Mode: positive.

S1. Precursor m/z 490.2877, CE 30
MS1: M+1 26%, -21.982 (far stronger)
104.1070 / 1.00 <C5H14NO+>
431.2147 / 0.74 <C19H37NaO7P+ (C3H9N lost)>
490.2881 / 0.31 <precursor>
146.9811 / 0.21 <C2H5NaO4P+>
86.0967 / 0.19 <C5H12N+>
285.2409 / 0.12
432.2180 / 0.12
58.0657 / 0.04
351.3207 / 0.04
Call: Lipid LPC 14:0 (C22H46NO7P, [M+Na]+), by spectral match. Observed at 11.6 min.

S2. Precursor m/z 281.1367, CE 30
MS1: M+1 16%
135.0799 / 1.00 <C9H11O+>
107.0854 / 0.38 <C8H11+>
69.0339 / 0.36 <C4H5O+>
57.0341 / 0.14 <C3H5O+>
83.0494 / 0.13 <C5H7O+>
85.0286 / 0.13 <C4H5O2+>
129.0542 / 0.12 <C6H9O3+>
111.0439 / 0.11 <C6H7O2+>
61.0289 / 0.10 <C2H5O2+>
91.0392 / 0.10 <C3H7O3+>
147.0645 / 0.09 <C6H11O4+>
136.0832 / 0.08
119.0852 / 0.08 <C9H11+>
81.0338 / 0.06 <C5H5O+>
Call: Ion formula C15H21O5+; adduct and structure open. Estimated probability 1.00. Observed at 11.7 min.
Ranked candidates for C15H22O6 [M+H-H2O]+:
  0.27 Cc1ccc(C2OC(CO)C(O)C(C(O)CO)O2)cc1C
  0.09 Cc1ccc(C2OCC(O)C(C(O)C(O)CO)O2)cc1C
  0.07 Cc1ccc(C2OCC(O)C(C(O)C(O)CO)O2)c(C)c1
  0.57 something else

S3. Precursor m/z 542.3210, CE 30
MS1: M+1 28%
184.0725 / 1.00 <C5H15NO4P+>
104.1069 / 0.71 <C5H14NO+>
542.3188 / 0.22 <precursor>
86.0966 / 0.17 <C5H12N+>
124.9994 / 0.07 <C2H6O4P+>
342.3254 / 0.07
524.3111 / 0.06 <C28H47NO6P+ (H2O lost)>
60.0813 / 0.05 <C3H10N+>
341.3226 / 0.05
Call: [M+H]+ of LPC 20:5, C28H48NO7P (rule-based lipid annotation). Double-bond position and branching are not determined. Observed at 11.7 min.

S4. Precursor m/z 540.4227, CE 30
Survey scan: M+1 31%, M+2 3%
340.3192 / 1.00 <C21H42NO2+>
540.4232 / 0.68 <precursor>
283.2616 / 0.43
123.1165 / 0.37 <C9H15+>
102.0913 / 0.25 <C5H12NO+>
341.3224 / 0.15
81.0702 / 0.12 <C6H9+>
84.0810 / 0.05 <C5H10N+>
284.2649 / 0.05
366.3345 / 0.04
Call: C31H58NO6+; most likely C31H57NO6 as [M+H]+. No structure assigned. Likely class: Fatty Acyls. Estimated probability 0.95. Observed at 11.6 min.
Ranked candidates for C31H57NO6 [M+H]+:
  0.23 CCCCCCCCCCCCCCCC(=O)OCCN1C(C)(C)CC(OC(=O)CCC(=O)O)CC1(C)C (in silico)
  0.77 something else

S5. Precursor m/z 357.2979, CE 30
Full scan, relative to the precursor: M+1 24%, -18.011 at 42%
265.2510 / 1.00
247.2408 / 0.92 <C18H31+>
121.1009 / 0.76 <C9H13+>
135.1163 / 0.67 <C10H15+>
339.2878 / 0.64 <C21H39O3+ (H2O lost)>
95.0856 / 0.59 <C7H11+>
83.0858 / 0.49 <C6H11+>
81.0702 / 0.48 <C6H9+>
97.1013 / 0.45 <C7H13+>
69.0703 / 0.43 <C5H9+>
109.1011 / 0.39 <C8H13+>
149.1318 / 0.38 <C11H17+>
184.0725 / 0.35
57.0705 / 0.28 <C4H9+>
67.0547 / 0.25 <C5H7+>
302.1846 / 0.24
107.0855 / 0.23 <C8H11+>
71.0859 / 0.22 <C5H11+>
111.1168 / 0.20 <C8H15+>
123.1166 / 0.20 <C9H15+>
264.2676 / 0.19
97.0648 / 0.19 <C6H9O+>
93.0699 / 0.18 <C7H9+>
163.1474 / 0.18 <C12H19+>
85.1014 / 0.17 <C6H13+>
248.2442 / 0.16
266.2540 / 0.14
151.1473 / 0.13 <C11H19+>
340.2906 / 0.12
55.0548 / 0.12 <C4H7+>
165.1631 / 0.11 <C12H21+>
111.0804 / 0.11 <C7H11O+>
177.1629 / 0.10 <C13H21+>
357.2979 / 0.10 <precursor>
137.1320 / 0.10 <C10H17+>
283.2615 / 0.10
Call: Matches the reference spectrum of MG 18:1: C21H40O4, ion [M+H]+. Double-bond position and branching are not determined. Observed at 11.6 min.

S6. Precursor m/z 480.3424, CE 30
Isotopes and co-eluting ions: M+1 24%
480.3419 / 1.00 <precursor>
104.1069 / 0.66 <C5H14NO+>
86.0966 / 0.32 <C5H12N+>
184.0725 / 0.32 <C5H15NO4P+>
339.2871 / 0.30
124.9994 / 0.19 <C2H6O4P+>
181.0251 / 0.16 <C5H10O5P+>
240.0981 / 0.14
60.0813 / 0.06 <C3H10N+>
340.2902 / 0.06
69.0703 / 0.04 <C5H9+>
83.0858 / 0.04 <C6H11+>
95.0856 / 0.03 <C7H11+>
81.0701 / 0.03 <C6H9+>
97.1013 / 0.03 <C7H13+>
Call: C24H51NO6P+; most likely C24H50NO6P as [M+H]+. No structure assigned. Estimated probability 0.94. Observed at 11.8 min.

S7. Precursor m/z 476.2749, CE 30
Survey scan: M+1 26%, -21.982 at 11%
335.2563 / 1.00
336.2597 / 0.17
81.0702 / 0.16 <C6H9+>
62.0606 / 0.16 <C2H8NO+>
95.0856 / 0.14 <C7H11+>
93.0701 / 0.14 <C7H9+>
67.0547 / 0.12 <C5H7+>
121.1009 / 0.09 <C9H13+>
86.0967 / 0.08
107.0856 / 0.08 <C8H11+>
462.1659 / 0.07
133.0643 / 0.07 <C9H9O+>
430.1755 / 0.07
79.0546 / 0.07 <C6H7+>
69.0704 / 0.06 <C5H9+>
109.1011 / 0.06 <C8H13+>
163.1473 / 0.06 <C12H19+>
119.0851 / 0.05 <C9H11+>
243.2094 / 0.05 <C18H27+>
304.2620 / 0.05 <C20H34NO+>
102.1278 / 0.05 <C6H16N+>
135.1163 / 0.04 <C10H15+>
Call: lysophosphatidylethanolamine; LPE 18:3; C23H42NO7P; [M+H]+. Double-bond position and branching are not determined. Observed at 11.6 min.

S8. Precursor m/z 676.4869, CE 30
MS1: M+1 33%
184.0725 / 1.00 <C5H15NO4P+>
185.0760 / 0.08
86.0966 / 0.08 <C5H12N+>
Call: PC 28:1, C36H70NO8P, [M+H]+; phosphatidylcholine by its class-specific fragments. Only the total of carbons and double bonds is known. Observed at 11.9 min.

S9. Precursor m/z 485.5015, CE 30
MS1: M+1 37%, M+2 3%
256.2622 / 1.00 <C16H34NO+>
485.5016 / 0.19 <precursor>
257.2654 / 0.11
Call: Ion C30H65N2O2+; neutral C30H64N2O2, RDBE 0; structure open. Observed at 11.9 min.

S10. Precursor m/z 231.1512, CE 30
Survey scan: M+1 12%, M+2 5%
231.1514 / 1.00 <precursor>
149.0736 / 0.46 <C5H13N2OS+ (C6H10 lost)>
74.0968 / 0.16 <C4H12N+>
83.0858 / 0.14 <C6H11+>
104.0528 / 0.06 <C4H10NS+>
99.0917 / 0.04 <C5H11N2+>
158.0627 / 0.03 <C7H12NOS+ (C4H11N lost)>
Call: C11H23N2OS+; most likely C11H22N2OS as [M+H]+. No structure assigned. Estimated probability 0.83. Observed at 11.7 min.

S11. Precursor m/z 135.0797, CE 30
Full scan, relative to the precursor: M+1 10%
107.0854 / 1.00 <C8H11+ (CO lost)>
135.0799 / 0.12 <precursor>
91.0543 / 0.11 <C7H7+ (C2H4O lost)>
105.0697 / 0.10 <C8H9+ (CH2O lost)>
108.0887 / 0.06
109.0646 / 0.05 <C7H9O+ (C2H2 lost)>
Call: Ion formula C9H11O+; adduct and structure open. Estimated probability 1.00. Observed at 11.7 min.

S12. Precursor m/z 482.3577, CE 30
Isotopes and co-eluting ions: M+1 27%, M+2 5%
104.1069 / 1.00 <C5H14NO+>
482.3581 / 0.32 <precursor>
184.0725 / 0.18 <C5H15NO4P+>
86.0967 / 0.12 <C5H12N+>
124.9994 / 0.07 <C2H6O4P+>
341.3031 / 0.06
60.0813 / 0.04 <C3H10N+>
Call: [M+H]+ of LPC O-16:0, C24H52NO6P; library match, given at the level the spectrum supports. The spectrum gives chain length, not branching or attachment site. Observed at 11.7 min.

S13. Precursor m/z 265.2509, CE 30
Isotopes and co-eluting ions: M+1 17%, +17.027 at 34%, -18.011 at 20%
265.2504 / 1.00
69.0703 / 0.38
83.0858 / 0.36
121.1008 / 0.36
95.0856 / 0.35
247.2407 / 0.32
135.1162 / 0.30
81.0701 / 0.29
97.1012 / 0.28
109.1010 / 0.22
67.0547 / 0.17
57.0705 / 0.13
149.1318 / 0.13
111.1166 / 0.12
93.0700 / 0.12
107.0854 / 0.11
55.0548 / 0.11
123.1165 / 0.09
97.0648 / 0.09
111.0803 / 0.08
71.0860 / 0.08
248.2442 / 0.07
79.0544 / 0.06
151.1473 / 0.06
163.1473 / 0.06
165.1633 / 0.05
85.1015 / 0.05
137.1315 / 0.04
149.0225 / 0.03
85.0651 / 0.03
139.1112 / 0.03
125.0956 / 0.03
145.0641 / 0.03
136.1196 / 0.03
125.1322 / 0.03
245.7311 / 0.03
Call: No annotation. Observed at 11.7 min.

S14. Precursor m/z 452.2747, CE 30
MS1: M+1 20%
311.2565 / 1.00 <C19H35O3+>
312.2597 / 0.15
69.0712 / 0.07
83.0868 / 0.07
81.0711 / 0.06
97.1013 / 0.05 <C7H13+>
121.1009 / 0.05 <C9H13+>
95.0867 / 0.05
135.1163 / 0.05 <C10H15+>
Call: [M+H]+ of LPE 16:1, C21H42NO7P (rule-based lipid annotation). The chain is known only by its carbons and double bonds. Observed at 11.6 min.

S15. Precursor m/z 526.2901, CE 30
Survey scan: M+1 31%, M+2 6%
385.2717 / 1.00
62.0606 / 0.53 <C2H8NO+>
93.0700 / 0.21 <C7H9+>
386.2747 / 0.20
67.0547 / 0.19 <C5H7+>
79.0546 / 0.17 <C6H7+>
91.0544 / 0.17 <C7H7+>
81.0702 / 0.16 <C6H9+>
105.0699 / 0.13 <C8H9+>
95.0856 / 0.13 <C7H11+>
119.0852 / 0.13 <C9H11+>
131.0850 / 0.13 <C10H11+>
107.0855 / 0.11 <C8H11+>
98.9842 / 0.11 <H4O4P+>
354.2766 / 0.11
133.1007 / 0.10 <C10H13+>
117.0696 / 0.09 <C9H9+>
145.1004 / 0.09 <C11H13+>
121.1012 / 0.07 <C9H13+>
173.0206 / 0.06 <C3H10O6P+>
216.0621 / 0.06 <C5H15NO6P+>
526.2880 / 0.06 <precursor>
508.2794 / 0.06
143.0847 / 0.05 <C11H11+>
157.1007 / 0.05 <C12H13+>
109.1011 / 0.05 <C8H13+>
341.3028 / 0.05
69.0704 / 0.05 <C5H9+>
159.1161 / 0.05 <C12H15+>
171.1166 / 0.05 <C13H15+>
155.0099 / 0.05 <C3H8O5P+>
147.1162 / 0.04 <C11H15+>
198.0520 / 0.04 <C5H13NO5P+>
129.0694 / 0.04 <C10H9+>
55.0549 / 0.04 <C4H7+>
173.1320 / 0.04 <C13H17+>
Call: Lipid: LPE 22:6 (C27H44NO7P, [M+H]+). Observed at 11.9 min.

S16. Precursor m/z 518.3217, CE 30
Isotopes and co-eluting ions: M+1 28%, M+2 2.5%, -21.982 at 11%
184.0726 / 1.00 <C5H15NO4P+>
104.1070 / 0.63 <C5H14NO+>
518.3214 / 0.22 <precursor>
86.0967 / 0.15 <C5H12N+>
124.9995 / 0.06 <C2H6O4P+>
500.3109 / 0.05 <C26H47NO6P+ (H2O lost)>
60.0813 / 0.04 <C3H10N+>
Call: [M+H]+ of LPC 18:3, C26H48NO7P (rule-based lipid annotation). Double-bond position and branching are not determined. Observed at 11.7 min.

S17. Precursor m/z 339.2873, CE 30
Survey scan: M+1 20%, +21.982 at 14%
339.2877 / 1.00 <precursor>
69.0703 / 0.31 <C5H9+>
83.0858 / 0.28 <C6H11+>
95.0856 / 0.24 <C7H11+>
97.1012 / 0.21 <C7H13+>
81.0702 / 0.20 <C6H9+>
109.1011 / 0.13 <C8H13+>
121.1009 / 0.13 <C9H13+>
57.0705 / 0.13 <C4H9+>
67.0547 / 0.13 <C5H7+>
57.0341 / 0.12 <C3H5O+>
135.1162 / 0.12 <C10H15+>
265.2511 / 0.12
55.0548 / 0.11 <C4H7+>
71.0859 / 0.09 <C5H11+>
111.1167 / 0.07 <C8H15+>
93.0700 / 0.07 <C7H9+>
107.0855 / 0.07 <C8H11+>
149.1318 / 0.07 <C11H17+>
123.1164 / 0.06 <C9H15+>
247.2408 / 0.06 <C18H31+ (C3H8O3 lost)>
85.1014 / 0.05 <C6H13+>
79.0545 / 0.05 <C6H7+>
97.0648 / 0.04 <C6H9O+>
138.0488 / 0.03
111.0802 / 0.03 <C7H11O+>
163.1476 / 0.03 <C12H19+>
125.0957 / 0.03 <C8H13O+>
139.1110 / 0.02 <C9H15O+>
177.1631 / 0.02 <C13H21+>
266.2537 / 0.02
137.1320 / 0.02 <C10H17+>
71.0496 / 0.02 <C4H7O+>
85.0649 / 0.02 <C5H9O+>
84.0891 / 0.02
96.0889 / 0.02
Call: Ion formula C21H39O3+; adduct and structure open. Possibly formed in the source. Estimated probability 1.00. Observed at 11.7 min.

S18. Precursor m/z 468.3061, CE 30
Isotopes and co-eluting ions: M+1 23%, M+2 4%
184.0725 / 1.00 <C5H15NO4P+>
104.1069 / 0.81 <C5H14NO+>
468.3063 / 0.33 <precursor>
86.0966 / 0.15 <C5H12N+>
450.2955 / 0.08
124.9995 / 0.05 <C2H6O4P+>
60.0813 / 0.05 <C3H10N+>
Call: [M+H]+ of LPC 14:0, C22H46NO7P (rule-based lipid annotation). Observed at 11.7 min.

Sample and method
Sample origin: Homo sapiens
Sample: genotype: SIRT3 knockdown (shSIRT3); strain: RKO; material: colorectal cancer cells; treatment: nicotinamide 10 mM for 6 h, then pyruvate deprivation; method: positive mode, HSS T3 reversed phase; time: 72 h pyruvate deprivation
Data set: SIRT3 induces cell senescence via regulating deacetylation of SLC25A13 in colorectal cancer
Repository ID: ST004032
